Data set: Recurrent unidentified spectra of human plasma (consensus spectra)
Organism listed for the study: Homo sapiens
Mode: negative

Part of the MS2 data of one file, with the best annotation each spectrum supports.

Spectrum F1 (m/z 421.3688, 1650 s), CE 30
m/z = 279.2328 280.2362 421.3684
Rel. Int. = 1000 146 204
ion = [C18H31O2-] - [C27H49O3- precursor]
Interpretation: Ion C27H49O3-, likely [M-H]- of C27H50O3; structure open. Class: Fatty Acyls. (p = 0.94)

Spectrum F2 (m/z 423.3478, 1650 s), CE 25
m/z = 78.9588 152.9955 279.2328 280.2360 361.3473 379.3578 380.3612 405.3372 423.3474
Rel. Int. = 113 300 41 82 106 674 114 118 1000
ion = - - [C18H31O2-] - [C25H45O-] [C25H47O2-] - [C26H45O3-] [C26H47O4- precursor]
Interpretation: Ion C26H47O4-, likely [M-H]- of C26H48O4; structure open. (p = 0.93).
Structure candidates for C26H48O4 [M-H]-, most likely first: 2-[(Z)-hexadec-7-enyl]-3-hexylbutanedioic acid, CCCCCCCCC=CCCCCCCC(C(=O)O)C(CCCCCC)C(=O)O: 0.17 | something else: 0.83

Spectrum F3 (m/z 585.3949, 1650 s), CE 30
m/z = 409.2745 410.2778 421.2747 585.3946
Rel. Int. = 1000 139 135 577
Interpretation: Not annotated.

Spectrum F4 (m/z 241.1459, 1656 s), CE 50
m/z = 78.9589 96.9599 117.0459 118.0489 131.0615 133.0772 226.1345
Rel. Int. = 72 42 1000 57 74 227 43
ion = - - [C7H5N2-] - [C8H7N2-] [C8H9N2-] -
Interpretation: Ion C14H17N4-, likely [M-H]- of C14H18N4; structure open. (p = 0.84)

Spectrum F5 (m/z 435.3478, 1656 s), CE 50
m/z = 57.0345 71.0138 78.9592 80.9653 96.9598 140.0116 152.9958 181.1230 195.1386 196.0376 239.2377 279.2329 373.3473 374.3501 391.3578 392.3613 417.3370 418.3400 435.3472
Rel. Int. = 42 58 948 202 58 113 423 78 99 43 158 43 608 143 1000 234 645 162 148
ion = [C3H5O-] [C3H3O2-] - - - [C6H4O4-•] - [C11H17O2-] [C12H19O2-] - [C16H31O-] [C18H31O2-] [C26H45O-] - [C26H47O2-] - [C27H45O3-] - [C27H47O4- precursor]
Interpretation: Ion C27H47O4-, likely [M-H]- of C27H48O4; structure open. (p = 0.93)

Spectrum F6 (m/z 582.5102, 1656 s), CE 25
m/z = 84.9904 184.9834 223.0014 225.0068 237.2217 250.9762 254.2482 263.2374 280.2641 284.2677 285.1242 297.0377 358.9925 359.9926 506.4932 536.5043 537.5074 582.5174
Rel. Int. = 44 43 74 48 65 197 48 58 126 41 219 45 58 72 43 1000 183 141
ion = - - - - [C16H29O-] - [C16H32NO-] [C18H31O-] [C18H34NO-] - - - - - [C33H64NO2-] [C34H66NO3-] - -
Interpretation: Composition C35H68NO5-; not identified further. Class: Sphingolipids. (p = 1.00)

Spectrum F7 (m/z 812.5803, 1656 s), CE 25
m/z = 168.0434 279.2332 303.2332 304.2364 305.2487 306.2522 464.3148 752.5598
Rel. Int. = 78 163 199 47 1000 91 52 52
ion = [C4H11NO4P-] [C18H31O2-] [C20H31O2-] - [C20H33O2-] - [C23H47NO6P-] [C43H79NO7P-]
Interpretation: Ion C45H83NO9P-, likely [M+HCOO]- of C44H82NO7P; structure open. Class: Glycerophospholipids. (p = 0.94)

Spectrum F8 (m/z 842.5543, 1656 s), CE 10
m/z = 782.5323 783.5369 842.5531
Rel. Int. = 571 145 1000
ion = [C43H77NO9P-] - [C45H81NO11P- precursor]
Interpretation: Composition C45H81NO11P-; not identified further. (p = 0.97)

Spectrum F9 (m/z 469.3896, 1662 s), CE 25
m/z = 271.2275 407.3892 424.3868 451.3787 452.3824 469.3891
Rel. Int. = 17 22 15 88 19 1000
ion = [C16H31O3-] [C27H51O2-] - [C28H51O4-] - [C28H53O5- precursor]
Interpretation: Ion C28H53O5-, likely [M-H]- of C28H54O5; structure open. (p = 0.99).
Structure candidates for C28H54O5 [M-H]-, most likely first: 2,3-bis(2-butyloctyl)-2-hydroxybutanedioic acid, CCCCCCC(CCCC)CC(C(=O)O)C(O)(CC(CCCC)CCCCCC)C(=O)O: 0.05 | something else: 0.95

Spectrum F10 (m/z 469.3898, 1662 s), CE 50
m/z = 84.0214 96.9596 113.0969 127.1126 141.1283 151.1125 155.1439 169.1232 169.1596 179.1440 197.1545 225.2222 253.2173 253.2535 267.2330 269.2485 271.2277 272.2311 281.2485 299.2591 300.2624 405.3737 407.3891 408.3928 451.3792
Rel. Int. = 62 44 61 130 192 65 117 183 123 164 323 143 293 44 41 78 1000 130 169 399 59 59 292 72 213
ion = - - [C7H13O-] [C8H15O-] [C9H17O-] [C10H15O-] [C10H19O-] [C10H17O2-] [C11H21O-] [C12H19O-] [C12H21O2-] [C15H29O-] [C16H29O2-] [C17H33O-] [C17H31O2-] [C17H33O2-] [C16H31O3-] - [C18H33O2-] [C18H35O3-] - [C27H49O2-] [C27H51O2-] - [C28H51O4-]
Interpretation: Ion C28H53O5-, likely [M-H]- of C28H54O5; structure open. (p = 0.99)

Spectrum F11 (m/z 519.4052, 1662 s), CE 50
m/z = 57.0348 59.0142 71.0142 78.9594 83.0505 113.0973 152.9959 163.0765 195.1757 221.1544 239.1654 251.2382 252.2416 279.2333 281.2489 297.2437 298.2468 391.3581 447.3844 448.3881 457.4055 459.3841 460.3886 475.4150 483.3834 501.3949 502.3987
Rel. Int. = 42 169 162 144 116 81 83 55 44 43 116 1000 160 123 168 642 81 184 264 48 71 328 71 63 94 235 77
ion = [C3H5O-] [C2H3O2-] [C3H3O2-] - [C5H7O-] [C7H13O-] - [C10H11O2-] [C13H23O-] [C14H21O2-] [C14H23O3-] [C17H31O-] - [C18H31O2-] [C18H33O2-] [C18H33O3-] - [C26H47O2-] [C29H51O3-] - [C31H53O2-] [C30H51O3-] - [C31H55O3-] [C32H51O3-] [C32H53O4-] -
Interpretation: Composition C32H55O5-; not identified further. (p = 0.98)

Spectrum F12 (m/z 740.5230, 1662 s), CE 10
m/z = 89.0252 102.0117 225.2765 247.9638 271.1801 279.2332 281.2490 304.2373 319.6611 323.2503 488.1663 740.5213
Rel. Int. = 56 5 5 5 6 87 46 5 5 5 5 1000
ion = [C3H5O3-] - - - - [C18H31O2-] [C18H33O2-] - - - - [C41H75NO8P- precursor]
Interpretation: Ion C41H75NO8P-, likely [M-H]- of C41H76NO8P; structure open. Class: Glycerophospholipids. (p = 0.96)

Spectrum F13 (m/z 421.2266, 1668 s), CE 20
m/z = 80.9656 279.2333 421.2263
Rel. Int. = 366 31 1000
ion = [HO3S-] [C18H31O2-] [C20H37O7S- precursor]
Interpretation: Ion C20H37O7S-, likely [M-H]- of C20H38O7S; structure open. Class: Fatty Acyls. (p = 0.98).
Structure candidates for C20H38O7S [M-H]-, most likely first: Docusate, CCCCC(CC)COC(=O)CC(C(=O)OCC(CC)CCCC)S(=O)(=O)O: 0.30 | 1,4-dioctoxy-1,4-dioxobutane-2-sulfonic acid, CCCCCCCCOC(=O)CC(C(=O)OCCCCCCCC)S(=O)(=O)O: 0.09 | something else: 0.61

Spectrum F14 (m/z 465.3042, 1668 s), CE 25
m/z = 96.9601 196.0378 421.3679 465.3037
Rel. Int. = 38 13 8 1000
ion = [HO4S-] - - [C27H45O4S- precursor]
Interpretation: Ion C27H45O4S-, likely [M-H]- of C27H46O4S; structure open. Class: Steroids and steroid derivatives. (p = 0.93).
Structure candidates for C27H46O4S [M-H]-, most likely first: cholesterol sulfate, CC(C)CCCC(C)C1CCC2C3CC=C4CC(OS(=O)(=O)O)CCC4(C)C3CCC12C: 0.28 | CC(CCC(C)(C)C)C1CCC2C3CC=C4CC(OS(=O)(=O)O)CCC4(C)C3CCC12C: 0.11 | CC(C)CCCC(C)C1CC2C3CC=C4CC(OS(=O)(=O)O)CCC4(C)C3CCC2(C)C1: 0.08 | CC(C)CCCC(C)C1CCC2C3CC=C4CCCC(OS(=O)(=O)O)C4(C)C3CCC12C: 0.06 | 5a-cholest-7-en-3b-ol sulfate, CC(C)CCCC(C)C1CCC2C3=CCC4CC(OS(=O)(=O)O)CCC4(C)C3CCC21C: 0.04 | something else: 0.43

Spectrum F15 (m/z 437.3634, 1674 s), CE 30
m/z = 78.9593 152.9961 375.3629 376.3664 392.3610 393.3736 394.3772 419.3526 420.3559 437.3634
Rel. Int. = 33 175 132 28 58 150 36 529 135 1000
ion = - - [C26H47O-] - - [C26H49O2-] - [C27H47O3-] - [C27H49O4- precursor]
Interpretation: Composition C27H49O4-; not identified further. (p = 0.98)

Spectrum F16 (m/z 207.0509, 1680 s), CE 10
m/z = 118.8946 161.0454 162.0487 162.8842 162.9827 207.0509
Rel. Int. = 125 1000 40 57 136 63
ion = - [C6H9O5-] - - - [C7H11O7- precursor]
Interpretation: Composition C7H11O7-; not identified further. (p = 1.00)

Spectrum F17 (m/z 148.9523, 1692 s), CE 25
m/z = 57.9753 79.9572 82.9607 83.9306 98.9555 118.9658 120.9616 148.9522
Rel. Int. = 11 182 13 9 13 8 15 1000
ion = - - [FO2S-] - [FO3S-] - - [CF3O3S- precursor]
Interpretation: Composition CF3O3S-; not identified further. Class: Organic sulfonic acids and derivatives. (p = 0.95)

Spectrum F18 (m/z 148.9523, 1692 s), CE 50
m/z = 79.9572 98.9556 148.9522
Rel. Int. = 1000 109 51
ion = - [FO3S-] [CF3O3S- precursor]
Interpretation: Composition CF3O3S-; not identified further. Class: Organic sulfonic acids and derivatives. (p = 0.95)
